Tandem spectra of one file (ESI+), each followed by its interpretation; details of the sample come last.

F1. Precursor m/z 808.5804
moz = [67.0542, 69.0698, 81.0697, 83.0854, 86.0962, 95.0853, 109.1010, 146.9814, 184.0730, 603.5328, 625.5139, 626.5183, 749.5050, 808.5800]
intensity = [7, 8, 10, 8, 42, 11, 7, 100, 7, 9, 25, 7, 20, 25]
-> Ion formula C44H84NNaO8P+; adduct and structure open. tR 723 s.
Assigned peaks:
m/z 808.5800 C44H84NNaO8P+ (precursor)
m/z 146.9814 C2H5NaO4P+
m/z 109.1010 C8H13+
m/z 95.0853 C7H11+
m/z 86.0962 C5H12N+
m/z 83.0854 C6H11+
m/z 81.0697 C6H9+
m/z 69.0698 C5H9+
m/z 67.0542 C5H7+

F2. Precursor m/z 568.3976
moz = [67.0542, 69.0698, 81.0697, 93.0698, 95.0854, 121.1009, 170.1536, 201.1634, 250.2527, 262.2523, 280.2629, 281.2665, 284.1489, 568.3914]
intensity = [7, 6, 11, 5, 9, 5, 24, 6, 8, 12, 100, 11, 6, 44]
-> Best ion formula, uncertain: C35H54NO5+. tR 531 s.
Assigned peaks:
m/z 284.1489 C14H22NO5+
m/z 280.2629 C18H34NO+
m/z 262.2523 C18H32N+
m/z 250.2527 C17H32N+
m/z 201.1634 C15H21+
m/z 170.1536 C10H20NO+
m/z 121.1009 C9H13+
m/z 95.0854 C7H11+
m/z 93.0698 C7H9+
m/z 81.0697 C6H9+
m/z 69.0698 C5H9+
m/z 67.0542 C5H7+

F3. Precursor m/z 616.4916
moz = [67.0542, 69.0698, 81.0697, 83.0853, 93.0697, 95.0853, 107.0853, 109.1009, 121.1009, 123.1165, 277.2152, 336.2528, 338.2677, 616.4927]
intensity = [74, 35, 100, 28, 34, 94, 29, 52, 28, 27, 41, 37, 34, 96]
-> Best ion formula, uncertain: C38H66NO5+. tR 625 s.
Assigned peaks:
m/z 616.4927 C38H66NO5+ (precursor)
m/z 338.2677 C20H36NO3+
m/z 336.2528 C20H34NO3+
m/z 277.2152 C18H29O2+
m/z 123.1165 C9H15+
m/z 121.1009 C9H13+
m/z 109.1009 C8H13+
m/z 107.0853 C8H11+
m/z 95.0853 C7H11+
m/z 93.0697 C7H9+
m/z 83.0853 C6H11+
m/z 81.0697 C6H9+
m/z 69.0698 C5H9+
m/z 67.0542 C5H7+

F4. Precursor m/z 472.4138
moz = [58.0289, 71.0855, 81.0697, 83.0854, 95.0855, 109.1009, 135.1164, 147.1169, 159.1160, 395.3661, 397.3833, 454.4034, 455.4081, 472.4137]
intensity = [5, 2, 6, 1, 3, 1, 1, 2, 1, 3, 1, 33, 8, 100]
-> Best ion formula, uncertain: C31H54NO2+. tR 668 s.
Assigned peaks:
m/z 472.4137 C31H54NO2+ (precursor)
m/z 454.4034 C31H52NO+ (loss of H2O)
m/z 397.3833 C29H49+ (loss of C2H5NO2)
m/z 395.3661 C29H47+ (loss of C2H7NO2)
m/z 159.1160 C12H15+
m/z 147.1169 C11H15+
m/z 109.1009 C8H13+
m/z 95.0855 C7H11+
m/z 83.0854 C6H11+
m/z 81.0697 C6H9+
m/z 71.0855 C5H11+
m/z 58.0289 C2H4NO+

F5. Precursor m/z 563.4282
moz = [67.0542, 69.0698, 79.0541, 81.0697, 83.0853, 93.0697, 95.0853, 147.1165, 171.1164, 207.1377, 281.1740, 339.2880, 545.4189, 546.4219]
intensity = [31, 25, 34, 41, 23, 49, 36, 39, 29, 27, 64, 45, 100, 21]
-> Best ion formula, uncertain: C34H59O6+. tR 572 s.
Assigned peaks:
m/z 545.4189 C34H57O5+ (loss of H2O)
m/z 339.2880 C21H39O3+
m/z 281.1740 C16H25O4+
m/z 207.1377 C13H19O2+
m/z 171.1164 C13H15+
m/z 147.1165 C11H15+
m/z 95.0853 C7H11+
m/z 93.0697 C7H9+
m/z 83.0853 C6H11+
m/z 81.0697 C6H9+
m/z 79.0541 C6H7+
m/z 69.0698 C5H9+
m/z 67.0542 C5H7+

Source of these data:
Organism: Alternaria
Acquired on: Q Exactive
Run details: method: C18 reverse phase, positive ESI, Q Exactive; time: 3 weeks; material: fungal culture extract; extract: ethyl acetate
Dataset: Chemical and Genetic Fungal Diversity
Keywords: LCMS, ALTERNARIA
